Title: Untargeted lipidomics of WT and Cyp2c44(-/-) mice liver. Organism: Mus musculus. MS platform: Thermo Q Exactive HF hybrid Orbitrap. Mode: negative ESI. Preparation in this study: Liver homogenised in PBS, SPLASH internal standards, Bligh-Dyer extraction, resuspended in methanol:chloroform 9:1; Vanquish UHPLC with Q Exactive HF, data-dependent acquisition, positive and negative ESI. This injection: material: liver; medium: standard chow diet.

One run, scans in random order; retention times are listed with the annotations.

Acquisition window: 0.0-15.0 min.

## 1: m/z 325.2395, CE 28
[325.239,999] precursor
[308.232,8]
[307.229,136] C19H31O3- (loss of H2O)
[300.949,12]
[282.255,11]
[281.249,225] C18H33O2- (loss of CO2)
[279.234,22] C18H31O2- (loss of CH2O2)
[263.238,23] C18H31O- (loss of CH2O3)
[213.912,26]
[168.989,8]
[59.014,8]
## 2: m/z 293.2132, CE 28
[293.213,999] precursor
[275.202,509] C18H27O2- (loss of H2O)
[249.190,30]
[235.171,270] C15H23O2- (loss of C3H6O)
[221.155,51] C14H21O2- (loss of C4H8O)
[218.015,38]
[195.140,32] C12H19O2- (loss of C6H10O)
[193.160,45] C13H21O-
[183.139,104] C11H19O2-
[177.791,26]
[171.103,67] C9H15O3-
[121.103,51] C9H13-
[116.929,67]
[99.926,37]
[75.974,23]
[73.029,23] C3H5O2-
[57.035,40] C3H5O-
## 3: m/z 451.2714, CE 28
[451.277,58]
[423.276,102] C24H39O6- (loss of CO)
[406.269,86]
[405.266,999] C24H37O5- (loss of CH2O2)
[61.988,30]
## 4: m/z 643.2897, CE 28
[643.289,999] precursor
[556.959,70]
[327.234,145] C22H31O2-
[315.048,92]
[283.244,97] C21H31-
[241.012,279] C6H10O8P-
[223.003,96]
[217.271,92]
[158.976,393]
[152.996,541] C3H6O5P-
[115.921,207]
[112.986,423]
[100.934,511]
[87.009,77] C3H3O3-
[78.959,172] O3P-
[68.995,101]
[61.988,227]
[59.015,72] C2H3O2-
[57.035,74] C3H5O-
## 5: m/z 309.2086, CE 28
[309.208,999] precursor
[300.968,37]
[291.197,746] C18H27O3- (loss of H2O)
[281.214,29]
[265.217,121] C17H29O2- (loss of CO2)
[265.179,27]
[263.202,35] C17H27O2- (loss of CH2O2)
[247.207,90] C17H27O- (loss of CH2O3)
[217.266,45]
[211.134,34] C12H19O3- (loss of C6H10O)
[209.119,93] C12H17O3-
[193.123,59] C12H17O2-
[171.103,159] C9H15O3-
[169.124,28]
[165.129,28]
[155.108,195] C9H15O2-
[153.093,43] C9H13O2-
[151.113,28]
[139.113,33] C9H15O-
[137.098,175] C9H13O-
[125.097,31] C8H13O-
[83.050,94] C5H7O-
## 6: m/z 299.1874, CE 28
[299.187,999] precursor
[281.210,13]
[281.177,94] C16H25O4- (loss of H2O)
[263.165,55] C16H23O3- (loss of 2 H2O)
[256.098,15]
[255.196,25] C15H27O3- (loss of CO2)
[253.181,73] C15H25O3- (loss of CH2O2)
[241.145,19] C13H21O4- (loss of C3H6O)
[237.186,94] C15H25O2- (loss of CH2O3)
[225.149,30] C13H21O3- (loss of C3H6O2)
[217.263,15]
[213.149,33] C12H21O3- (loss of C4H6O2)
[205.160,20] C14H21O- (loss of C2H6O4)
[113.061,23] C6H9O2-
[112.986,14]
[109.067,13] C7H9O-
[99.045,20] C5H7O2-
[97.066,30] C6H9O-
[87.009,117] C3H3O3-
[73.029,32] C3H5O2-
[59.014,71] C2H3O2-
[57.035,47] C3H5O-
## 7: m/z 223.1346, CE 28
[223.134,999] precursor
[195.139,102] C12H19O2- (loss of CO)
[181.124,42] C11H17O2- (loss of C2H2O)
[179.145,172] C12H19O- (loss of CO2)
[179.108,34] C11H15O2- (loss of C2H4O)
[177.904,26]
[177.127,8]
[166.064,77] C9H10O3-•
[129.019,12]
[104.975,8]
## 8: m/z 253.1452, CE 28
[253.145,102] precursor
[210.158,39]
[209.155,999] C13H21O2- (loss of CO2)
## 9: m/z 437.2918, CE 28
[392.290,90]
[391.286,999] C24H39O4- (loss of CH2O2)
[112.986,35]
[61.988,56]
[57.035,33]
## 10: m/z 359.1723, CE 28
[313.167,42] C16H25O6- (loss of CH2O2)
[213.082,60]
[113.061,47] C6H9O2-
[112.986,47]
[99.045,67] C5H7O2-
[97.066,105] C6H9O-
[95.051,40]
[87.009,62] C3H3O3-
[73.029,46] C3H5O2-
[59.014,999] C2H3O2-
[57.035,124] C3H5O-
## 11: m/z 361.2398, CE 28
[361.239,999] precursor
[343.229,61] C22H31O3- (loss of H2O)
[325.216,18]
[303.198,12] C19H27O3- (loss of C3H6O)
[299.237,13]
[285.186,15] C19H25O2- (loss of C3H8O2)
[281.228,21] C21H29- (loss of CH4O4)
[273.187,117] C18H25O2- (loss of C4H8O2)
[241.197,18] C18H25-
[229.196,78] C17H25-
[193.123,15]
[175.149,20] C13H19-
[107.087,8] C8H11-
[101.061,15] C5H9O2-
[99.045,12]
[87.045,215] C4H7O2-
[85.029,21] C4H5O2-
[73.029,13] C3H5O2-
[71.049,17]
[71.013,9]
[59.014,55] C2H3O2-
[57.035,45] C3H5O-
## 12: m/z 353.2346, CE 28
[353.236,999] precursor
[335.223,79] C20H31O4- (loss of H2O)
[311.224,33] C18H31O4- (loss of C2H2O)
[309.245,89] C19H33O3- (loss of CO2)
[309.209,38]
[291.234,48] C19H31O2- (loss of CH2O3)
[265.218,42] C17H29O2- (loss of C3H4O3)
[223.134,35] C13H19O3-
[214.872,31]
[195.103,27] C11H15O3-
[193.124,46] C12H17O2-
[167.108,39] C10H15O2-
[153.093,25] C9H13O2-
[139.113,38] C9H15O-
[127.041,41] C6H7O3-
[124.007,27]
[101.061,27] C5H9O2-
[99.082,24] C6H11O-
[83.050,63] C5H7O-
[73.029,29] C3H5O2-
[59.014,101] C2H3O2-
[57.035,70] C3H5O-
## 13: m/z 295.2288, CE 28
[295.229,999] precursor
[277.218,84] C18H29O2- (loss of H2O)
[251.238,10] C17H31O- (loss of CO2)
[251.201,6]
[244.917,5]
[237.842,6]
[215.858,11]
[197.119,12] C11H17O3- (loss of C7H14)
[179.143,6] C12H19O-
[169.124,14] C10H17O2-
[158.979,43]
[151.113,7] C10H15O-
[141.129,12] C9H17O-
[130.984,10]
[115.921,8]
[112.987,6]
[100.934,10]
[59.014,10] C2H3O2-
[57.035,9] C3H5O-
## 14: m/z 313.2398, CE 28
[313.239,999] precursor
[295.229,107] C18H31O3- (loss of H2O)
[277.217,26] C18H29O2- (loss of 2 H2O)
[267.234,24]
[255.229,7]
[255.198,47]
[201.114,16]
[195.139,23] C12H19O2-
[183.139,232] C11H19O2-
[129.093,128] C7H13O2-
[116.929,9]
[112.986,7]
[99.926,11]
[99.082,45] C6H11O-
[87.009,8]
[75.008,12]
[73.029,12]
[59.014,20]
[57.035,12]
## 15: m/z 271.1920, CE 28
[271.191,454] precursor
[253.181,204] C15H25O3- (loss of H2O)
[227.165,53] C13H23O3- (loss of C2H4O)
[225.186,52] C14H25O2- (loss of CH2O2)
[213.150,999] C12H21O3- (loss of C3H6O)
[97.066,41] C6H9O-
[87.009,84] C3H3O3-
[73.029,83] C3H5O2-
[59.014,172] C2H3O2-
[57.035,136] C3H5O-
## 16: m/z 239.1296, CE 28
[239.129,94] precursor
[196.142,37]
[195.139,999] C12H19O2- (loss of CO2)
[182.058,33]
[167.144,87] C11H19O- (loss of C2O3)
[154.064,276] C8H10O3-•
[101.061,51] C5H9O2-
## 17: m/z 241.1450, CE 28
[241.145,222] precursor
[198.157,35]
[197.155,999] C12H21O2- (loss of CO2)
[169.160,85] C11H21O- (loss of C2O3)
[153.092,43] C9H13O2- (loss of C4H8O2)
[101.061,50] C5H9O2-
[87.009,72] C3H3O3-
## 18: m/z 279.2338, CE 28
[279.233,999] precursor
[262.971,20]
[261.186,23]
[217.196,27] C16H25- (loss of C2H6O2)
[179.107,61] C11H15O2-
[172.891,18]
## 19: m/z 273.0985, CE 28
[273.098,784] precursor
[213.077,999] C10H13O5- (loss of C2H4O2)
[169.088,211] C9H13O3-
[158.979,490]
[155.187,109]
[130.984,200]
[127.024,105] C2H7O6-
[116.929,142]
[99.046,278] C5H7O2-
[97.066,143] C6H9O-
[87.009,582] C3H3O3-
[73.029,158] C3H5O2-
[59.014,948] C2H3O2-
[57.035,276] C3H5O-
## 20: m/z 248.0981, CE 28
[248.098,999] precursor
[219.967,50]
[213.796,113]
[180.035,463] C6H6N5S- (loss of C5H8)
[179.028,304] C6H5N5S-•
[178.019,53] C6H4N5S- (loss of C5H10)
[174.178,30]
[132.981,38]
[112.985,31]
## 21: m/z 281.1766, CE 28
[281.177,999] precursor
[263.164,34]
[238.189,21]
[237.186,677] C15H25O2- (loss of CO2)
[237.148,22]
[219.176,49] C15H23O- (loss of CH2O3)
[57.035,24]
## 22: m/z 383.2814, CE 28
[383.282,999] precursor
[365.270,239] C22H37O4- (loss of H2O)
[347.262,30]
[337.276,39] C21H37O3- (loss of CH2O2)
[321.281,182] C21H37O2- (loss of CH2O3)
[309.245,68] C19H33O3- (loss of C3H6O2)
[300.975,33]
[293.284,35]
[213.149,28]
[112.986,89]
[99.926,36]
[87.009,30] C3H3O3-
[73.029,49] C3H5O2-
[68.995,40]
[59.014,37] C2H3O2-
[58.031,24]
[57.035,38] C3H5O-
## 23: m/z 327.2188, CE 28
[327.218,999] precursor
[309.208,158] C18H29O4- (loss of H2O)
[291.197,58] C18H27O3- (loss of 2 H2O)
[281.213,38]
[269.176,997] C15H25O4- (loss of C3H6O)
[265.218,75] C17H29O2- (loss of CH2O3)
[241.181,38]
[87.009,76] C3H3O3-
[73.029,42] C3H5O2-
[59.014,51] C2H3O2-
[57.035,58] C3H5O-
## 24: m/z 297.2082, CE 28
[297.207,999] precursor
[279.229,16]
[279.198,67] C17H27O3- (loss of H2O)
[255.196,36]
[253.217,200] C16H29O2- (loss of CO2)
[253.184,37]
[237.184,19]
[217.273,24]
[193.915,14]
[187.056,16]
[169.160,17] C11H21O-
[97.067,16] C6H9O-
[87.009,17] C3H3O3-
[85.066,21] C5H9O-
[83.050,23] C5H7O-
[77.965,21]
[76.022,14]
[71.050,28] C4H7O-
[59.014,51] C2H3O2-
[57.035,97] C3H5O-
## 25: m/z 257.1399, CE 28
[257.139,337] precursor
[213.989,53]
[213.149,39]
[211.170,35]
[211.133,45]
[211.097,110] C11H15O4- (loss of C2H6O)
[197.082,43] C10H13O4- (loss of C3H8O)
[169.087,32]
[155.108,39]
[155.072,31]
[153.093,61] C9H13O2-
[137.061,32]
[115.077,63] C6H11O2-
[101.061,32]
[101.025,999] C4H5O3-
[99.045,40]
[97.066,32]
[87.009,118] C3H3O3-
[73.029,246] C3H5O2-
[71.013,37]
[59.014,170] C2H3O2-
[57.035,70] C3H5O-

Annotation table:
1 (325.2395): Composition C19H33O4-; not identified further. Retention time: 3.2 min.
2 (293.2132): Likely formula C18H30O3 ([M-H]-, ion C18H29O3-). Retention time: 3.2 min.
3 (451.2714): Composition C25H39O7-; not identified further. Retention time: 1.9 min.
4 (643.2897): Fragments are those of a lysophosphatidylinositol. Mass fits LPI 22:6, C31H49O12P, as [M-H]-. Retention time: 3.2 min.
5 (309.2086): Composition C18H29O4-; not identified further. Retention time: 2.7 min.
6 (299.1874): Composition C16H27O5-; not identified further. Retention time: 1.8 min.
7 (223.1346): Composition C13H19O3-; not identified further. Retention time: 2.1 min.
8 (253.1452): Composition C14H21O4-; not identified further. Retention time: 2.0 min.
9 (437.2918): Composition C25H41O6-; not identified further. Retention time: 2.0 min.
10 (359.1723): Composition C17H27O8-; not identified further. Retention time: 1.8 min.
11 (361.2398): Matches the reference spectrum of FA 22:5;O2: C22H34O4, ion [M-H]-. Retention time: 2.7 min.
12 (353.2346): Composition C20H33O5-; not identified further. Retention time: 2.0 min.
13 (295.2288): Composition C18H31O3-; not identified further. Retention time: 3.3 min.
14 (313.2398): C18H34O4, [M-H]-: FA 18:1;O2 or an isomer (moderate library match). The places of the oxygens and of any double bond are not determined. Retention time: 2.6 min.
15 (271.1920): Composition C15H27O4-; not identified further. Retention time: 1.9 min.
16 (239.1296): Composition C13H19O4-; not identified further. Retention time: 2.3 min.
17 (241.1450): Composition C13H21O4-; not identified further. Retention time: 1.9 min.
18 (279.2338): Composition C18H31O2-; not identified further. Retention time: 3.0 min.
19 (273.0985): Composition C12H17O7-; not identified further. Retention time: 3.3 min.
20 (248.0981): Likely formula C11H15N5S ([M-H]-, ion C11H14N5S-). Class: Imidazopyrimidines. Retention time: 2.0 min.
Candidates for C11H15N5S [M-H]-, with the chance of each: N-(3-methylbut-2-enyl)-2-methylsulfanyl-7H-purin-6-amine, CSc1nc(NCC=C(C)C)c2[nH]cnc2n1 0.43; N-(3-methylbut-2-enyl)-8-methylsulfanyl-7H-purin-6-amine, CSc1nc2ncnc(NCC=C(C)C)c2[nH]1 0.09; not listed 0.48
21 (281.1766): Likely formula C16H26O4 ([M-H]-, ion C16H25O4-). Retention time: 2.0 min.
22 (383.2814): Composition C22H39O5-; not identified further. Retention time: 3.3 min.
23 (327.2188): Tentative composition C18H31O5-. Retention time: 2.0 min.
24 (297.2082): Composition C17H29O4-; not identified further. Retention time: 2.0 min.
25 (257.1399): Composition C13H21O5-; not identified further. Retention time: 1.8 min.
